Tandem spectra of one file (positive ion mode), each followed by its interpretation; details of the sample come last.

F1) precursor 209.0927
88.040,0.09 [C3H6NO2+]
94.067,0.64
99.009,0.10 [C4H3O3+]
118.064,0.27
120.046,0.39 [C7H6NO+ loss of C3H7NO2]
122.060,0.04
136.075,0.39
146.061,0.62 [C9H8NO+ loss of CH5NO2]
147.068,0.09
149.061,0.03
150.055,0.06 [C8H8NO2+ loss of C2H5NO]
162.965,0.06
163.086,0.18
164.067,0.05
166.053,0.13
174.040,0.10
174.057,0.14
175.059,0.05
186.989,0.06
190.061,0.10
192.066,1.00 [C10H10NO3+ loss of NH3]
193.068,0.11
193.782,0.06
194.062,0.06
209.096,0.77 [C10H13N2O3+ (precursor)]
Result: [M+H]+ of Kynurenine (C10H12N2O3); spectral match. Nc1ccccc1C(=O)CC(N)C(=O)O. (Organic oxygen compounds / Organooxygen compounds). Elutes at 40 s.

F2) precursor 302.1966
81.070,0.13 [C6H9+]
85.029,0.10 [C4H5O2+]
99.081,0.18 [C6H11O+]
100.084,0.01
116.072,0.01
123.082,0.01
141.093,0.01 [C8H13O2+]
144.104,0.04
145.055,0.03
146.044,0.01
159.102,0.02 [C8H15O3+]
169.098,0.01
175.050,0.01
186.077,0.01
225.111,0.01
231.931,0.01
243.121,0.03
244.128,0.01
248.010,0.01
268.207,0.01
298.874,0.01
302.197,1.00 [C15H28NO5+ (precursor)]
Result: Fragments are those of a acylcarnitine. Mass fits CAR 8:1;O, C15H27NO5, as [M+H]+. Elutes at 219 s.

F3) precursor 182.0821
91.039,0.04
91.054,0.02
119.051,0.12
123.046,0.26
136.076,1.00 [C8H10NO+ loss of CH2O2]
137.077,0.05
147.044,0.18 [C9H7O2+ loss of H2O + NH3]
165.056,0.87 [C9H9O3+ loss of NH3]
166.054,0.06
182.082,0.78 [C9H12NO3+ (precursor)]
Result: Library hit: Tyrosine; C9H11NO3; [M+H]+; NC(Cc1ccc(O)cc1)C(=O)O. Class: Carboxylic acids and derivatives. Elutes at 22 s.

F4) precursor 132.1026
86.097,0.89 [C5H12N+ loss of CH2O2]
87.101,0.04
90.056,0.04 [C3H8NO2+ loss of C3H6]
132.102,1.00 [C6H14NO2+ (precursor)]
Result: C6H14NO2+; most likely C6H13NO2 as [M+H]+. No structure assigned. Class: Carboxylic acids and derivatives. Estimated probability 0.99. Elutes at 20 s.
Candidates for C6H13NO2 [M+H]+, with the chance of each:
  2-(propylamino)propanoic acid, CCCNC(C)C(=O)O, p=8%
  Leucine, CC(C)CC(N)C(=O)O, p=8%
  other, p=84%

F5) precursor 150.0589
84.044,0.01
102.056,0.07 [C4H8NO2+ loss of CH4S]
103.058,0.01
104.054,0.44 [C4H10NS+ loss of CH2O2]
105.056,0.02
133.033,0.44 [C5H9O2S+ loss of NH3]
134.035,0.03
135.033,0.01
150.059,1.00 [C5H12NO2S+ (precursor)]
Result: C5H11NO2S, seen as [M+H]+; assigned to Methionine, CSCCC(N)C(=O)O. Class: Carboxylic acids and derivatives. Estimated probability 0.91. Elutes at 21 s.
Candidates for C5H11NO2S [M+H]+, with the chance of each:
  Methionine, CSCCC(N)C(=O)O, p=91%
  other, p=9%

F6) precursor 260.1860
85.029,0.37 [C4H5O2+]
85.065,0.02 [C5H9O+]
86.031,0.03
86.096,0.01
115.093,0.02
129.081,0.03
131.000,0.02
132.011,0.01
132.104,0.02
133.100,0.02
145.107,0.03
149.012,0.02
149.026,0.02
166.979,0.01
174.881,0.02
185.990,0.01
186.991,0.03
189.045,0.02
193.005,0.04
201.082,0.02
201.110,0.17
202.111,0.02
211.006,0.01
213.099,0.01
215.077,0.02
216.088,0.02
238.999,0.01
260.187,1.00 [C13H26NO4+ (precursor)]
Result: The ion is C13H26NO4+. Class: Fatty Acyls. Estimated probability 0.99. Elutes at 220 s.

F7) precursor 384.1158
119.018,0.04
126.027,0.04
132.102,0.04
136.062,0.08 [C5H6N5+]
162.080,0.09
163.075,0.03
166.080,0.04
183.080,0.03
188.061,0.20
189.062,0.08
192.053,0.08 [C7H6N5O2+]
205.098,0.11
206.100,0.04
227.121,0.05
234.063,0.15
235.049,0.03
235.092,0.04
238.014,0.05
242.037,0.03
252.025,0.05
252.072,1.00 [C8H14NO8+]
253.075,0.15
261.158,0.03
270.128,0.04
281.042,0.03
287.986,0.05
288.200,0.04
295.995,0.03
Result: C14H17N5O8, [M+H]+: S-N6-succinyladenosine or an isomer (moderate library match). O=C(O)CC(Nc1ncnc2c1ncn2C1OC(CO)C(O)C1O)C(=O)O. Belongs to Nucleosides, nucleotides, and analogues / Purine nucleosides. Elutes at 95 s.

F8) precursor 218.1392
85.029,0.55 [C4H5O2+]
86.033,0.04
86.095,0.05
88.075,0.11 [C4H10NO+]
90.054,0.04
102.054,0.02
120.099,0.02
125.990,0.03
132.105,0.09
145.012,0.04
153.103,0.03
154.039,0.02
158.057,0.03
159.067,0.06
160.183,0.02
174.115,0.05
175.883,0.02
197.092,0.03
201.126,0.04
218.139,1.00 [C10H20NO4+ (precursor)]
Result: The ion is C10H20NO4+. Estimated probability 0.99. Elutes at 28 s.

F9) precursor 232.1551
85.029,0.21 [C4H5O2+]
144.101,0.02
162.973,0.01
173.081,0.08 [C8H13O4+ loss of C3H9N]
232.155,1.00 [C11H22NO4+ (precursor)]
Result: The ion is C11H22NO4+. Estimated probability 1.00. Elutes at 72 s.

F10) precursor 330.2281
84.081,0.01 [C5H10N+]
85.029,0.02 [C4H5O2+]
109.101,0.13 [C8H13+]
121.102,0.01 [C9H13+]
123.134,0.01
127.111,0.13 [C8H15O+]
128.116,0.02
144.101,0.01
145.053,0.01
149.061,0.01 [C9H9O2+]
151.111,0.01
169.120,0.01
181.024,0.01
192.991,0.01
271.157,0.03
272.159,0.01
284.122,0.01
330.227,1.00 [C17H32NO5+ (precursor)]
Result: The ion is C17H32NO5+. Estimated probability 0.96. Elutes at 281 s.

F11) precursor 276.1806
85.028,0.31 [C4H5O2+]
86.032,0.04
97.064,0.09
105.034,0.05 [C7H5O+]
121.045,0.03
127.052,0.04
144.104,0.08 [C7H14NO2+]
145.046,0.03
146.027,0.04
147.013,0.03
164.990,0.03
182.954,0.03
189.006,0.04
189.059,0.06
193.011,0.06
204.127,0.03
231.115,0.02
232.194,0.02
238.030,0.03
241.991,0.04
242.157,0.03
243.012,0.02
245.178,0.03
261.005,0.03
262.982,0.03
276.182,1.00 [C13H26NO5+ (precursor)]
Result: Level 3: CAR 6:0;O | C13H25NO5 | [M+H]+. Elutes at 146 s.

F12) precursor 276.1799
85.028,0.26
87.048,0.17
98.097,0.13 [C6H12N+]
120.081,0.10 [C8H10N+]
130.068,0.13
132.009,0.11
136.004,0.10
136.058,0.09
141.113,0.17
144.102,0.42 [C7H14NO2+]
145.061,0.20
156.042,0.15
159.068,0.12
173.081,0.10 [C8H13O4+]
173.129,0.08
182.999,0.17
199.098,0.17 [C10H15O4+ loss of C3H11NO]
211.079,0.08
215.063,0.15
217.111,0.09
218.975,0.08
226.091,0.11
230.080,0.16
239.081,0.09
249.060,0.12
259.031,0.11
274.160,0.10
276.182,1.00 [C13H26NO5+ (precursor)]
Result: acylcarnitine; CAR 6:0;O; C13H25NO5; [M+H]+. Elutes at 70 s.

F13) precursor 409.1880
115.057,0.04
145.082,0.04
146.033,0.04
146.061,0.18 [C9H8NO+]
159.094,0.10
170.055,0.07
170.079,0.03
181.101,0.03
186.193,0.04
188.072,0.81 [C11H10NO2+]
189.073,0.12
190.074,0.04
197.128,0.04
204.125,0.04
205.058,0.03
205.098,1.00 [C11H13N2O2+]
206.086,0.04
229.102,0.03
230.942,0.03
237.135,0.07 [C11H17N4O2+]
279.071,0.05
286.103,0.03
322.058,0.04
339.228,0.04
339.838,0.04
386.012,0.04
389.193,0.03
407.211,0.07
Result: The ion is C22H25N4O4+. Class: Indoles and derivatives. Estimated probability 0.98. Elutes at 101 s.

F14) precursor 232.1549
85.029,0.20 [C4H5O2+]
86.034,0.01
86.086,0.01
144.101,0.01
173.081,0.09 [C8H13O4+ loss of C3H9N]
174.085,0.01
192.981,0.01
232.154,1.00 [C11H22NO4+ (precursor)]
Result: [M+H]+ of CAR 4:0, C11H21NO4; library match, given at the level the spectrum supports. Class: acylcarnitine. Elutes at 78 s.

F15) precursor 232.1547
84.084,0.02
85.029,0.26 [C4H5O2+]
110.066,0.01
118.076,0.02
126.057,0.03
133.050,0.03 [C5H9O4+ loss of C6H13N]
137.044,0.03
144.098,0.03
144.110,0.04
144.959,0.02
145.102,0.03
146.034,0.03
152.072,0.02 [C8H10NO2+ loss of C3H12O2]
162.965,0.08
164.987,0.01
170.083,0.02 [C8H12NO3+ loss of C3H10O]
171.020,0.02
173.081,0.15 [C8H13O4+ loss of C3H9N]
177.017,0.04
186.119,0.02
199.054,0.03
208.971,0.02
216.087,0.02
232.155,1.00 [C11H22NO4+ (precursor)]
Result: The ion is C11H22NO4+. Estimated probability 0.96. Elutes at 26 s.

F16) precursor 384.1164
114.054,0.04
119.038,0.03
130.051,0.02
136.061,0.09 [C4H10NO4+]
144.077,0.02
162.079,0.17 [C7H8N5+]
169.135,0.05
183.117,0.05
188.057,0.18 [C8H6N5O+]
189.073,0.03
190.965,0.03
192.054,0.08
193.052,0.05
194.965,0.03
212.055,0.04
223.101,0.04
240.963,0.04
250.094,0.03
252.016,0.05
252.072,1.00 [C8H14NO8+]
253.077,0.12
263.025,0.03
331.137,0.03
336.018,0.03
346.085,0.03
354.661,0.04
369.968,0.04
384.116,0.65 [C14H18N5O8+ (precursor)]
Result: Level 3: C14H17N5O8 | [M+H]+ | S-N6-succinyladenosine or isomer | O=C(O)CC(Nc1ncnc2c1ncn2C1OC(CO)C(O)C1O)C(=O)O. Belongs to Nucleosides, nucleotides, and analogues > Purine nucleosides. Elutes at 102 s.

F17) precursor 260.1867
77.056,0.01
85.029,0.19 [C4H5O2+]
86.098,0.01
98.007,0.01
115.052,0.01
115.090,0.01
130.072,0.01
139.083,0.01
139.114,0.01
145.094,0.02
198.016,0.01
198.071,0.01
200.048,0.01
201.090,0.02
201.115,0.19
202.117,0.01
210.125,0.01
213.075,0.01
229.061,0.01
230.055,0.01
232.078,0.01
237.094,0.01
241.074,0.01
243.128,0.01
245.132,0.01
252.932,0.01
258.159,0.01
260.186,1.00 [C13H26NO4+ (precursor)]
Result: The ion is C13H26NO4+. Class: Fatty Acyls. Estimated probability 0.98. Elutes at 222 s.

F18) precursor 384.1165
85.048,0.03
120.081,0.03
128.034,0.05
133.061,0.03
136.067,0.11
137.034,0.04
140.005,0.04
145.101,0.04
146.066,0.05
162.077,0.13 [C6H12NO4+]
167.115,0.03
188.065,0.09
192.049,0.14
205.099,0.08
206.069,0.10 [C8H8N5O2+]
227.097,0.04
234.063,0.10
235.127,0.03
248.097,0.03
252.021,0.04
252.075,0.95 [C9H10N5O4+]
305.995,0.06
308.100,0.05
312.191,0.03
313.203,0.04
349.162,0.04
356.994,0.04
384.116,1.00 [C14H18N5O8+ (precursor)]
Result: Level 3: C14H17N5O8 | [M+H]+ | S-N6-succinyladenosine or isomer | c12ncnc(NC(CC(=O)O)C(=O)O)c1ncn2C1OC(CO)C(O)C1O. Belongs to Purine nucleosides. Elutes at 101 s.

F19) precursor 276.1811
84.083,0.03
85.029,0.25 [C4H5O2+]
86.032,0.03
97.065,0.02 [C6H9O+]
103.044,0.03
117.017,0.03
126.056,0.02 [C6H8NO2+]
128.061,0.03
143.041,0.02
144.103,0.13 [C7H14NO2+]
145.050,0.07 [C6H9O4+]
145.105,0.02
147.039,0.03
174.026,0.02
184.042,0.02
198.014,0.03
199.083,0.04
200.961,0.03
204.078,0.02
206.922,0.03
210.128,0.04
212.056,0.03
217.042,0.03
217.105,0.02
219.135,0.03
273.306,0.02
274.165,0.05
276.180,1.00 [C13H26NO5+ (precursor)]
Result: Lipid: CAR 6:0;O (C13H25NO5, [M+H]+). The places of the oxygens and of any double bond are not determined. Elutes at 79 s.

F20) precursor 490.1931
99.044,0.04 [C5H7O2+]
120.085,0.07
129.068,0.04
132.078,0.07
145.053,0.04
153.101,0.05
162.090,0.08
162.211,0.05
166.087,0.17 [C9H12NO2+]
178.087,0.14 [C10H12NO2+]
179.091,0.04
227.102,0.04
244.101,0.05
246.117,0.13
264.123,0.28 [C14H18NO4+]
289.026,0.05
292.120,0.15 [C15H18NO5+]
293.121,0.09
305.678,0.05
307.109,0.07
310.128,0.90 [C15H20NO6+]
311.133,0.14
329.140,0.05 [C19H21O5+]
341.985,0.04
444.180,0.04
472.182,1.00 [C21H30NO11+ loss of H2O]
473.184,0.20
490.190,0.31 [C21H32NO12+ (precursor)]
Result: C21H32NO12+; most likely C21H31NO12 as [M+H]+. No structure assigned. Estimated probability 0.96. Elutes at 62 s.
Candidates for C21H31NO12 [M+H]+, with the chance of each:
  O=C(O)C(Cc1ccccc1)NCC1(O)OCC(O)C(OC2OC(CO)C(O)C(O)C2O)C1O, p=30%
  O=C(O)C(Cc1ccccc1)NCC1(O)OC(CO)C(OC2OC(CO)C(O)C(O)C2O)C1O (in silico), p=5%
  other, p=65%

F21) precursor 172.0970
100.076,0.06 [C5H10NO+ loss of C3H4O2]
126.092,0.24 [C7H12NO+ loss of CH2O2]
126.999,0.08
130.086,0.24 [C6H12NO2+ loss of C2H2O]
132.101,0.04
149.017,0.06
150.016,0.14
150.949,0.04
151.000,0.05
151.019,0.05
153.078,0.06 [C8H11NO2+•]
166.002,0.05
172.097,1.00 [C8H14NO3+ (precursor)]
Result: C8H14NO3+; most likely C8H13NO3 as [M+H]+. No structure assigned. Estimated probability 0.95. Elutes at 209 s.
Candidates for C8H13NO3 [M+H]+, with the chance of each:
  1-acetylpiperidine-2-carboxylic acid, CC(=O)N1CCCCC1C(=O)O, p=16%
  other, p=84%

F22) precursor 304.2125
85.029,0.17 [C4H5O2+]
97.101,0.01 [C7H13+]
103.039,0.01 [C4H7O3+]
125.097,0.02 [C8H13O+]
144.103,0.02 [C7H14NO2+]
145.050,0.03 [C6H9O4+]
188.073,0.01
227.127,0.02
245.138,0.02 [C12H21O5+ loss of C3H9N]
304.212,1.00 [C15H30NO5+ (precursor)]
Result: Level 3: CAR 8:0;O | C15H29NO5 | [M+H]+. Elutes at 246 s.

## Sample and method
Acquired on: maXis
Sample: run type: pooled QC
Study: CalTech murine model autism study
Keywords: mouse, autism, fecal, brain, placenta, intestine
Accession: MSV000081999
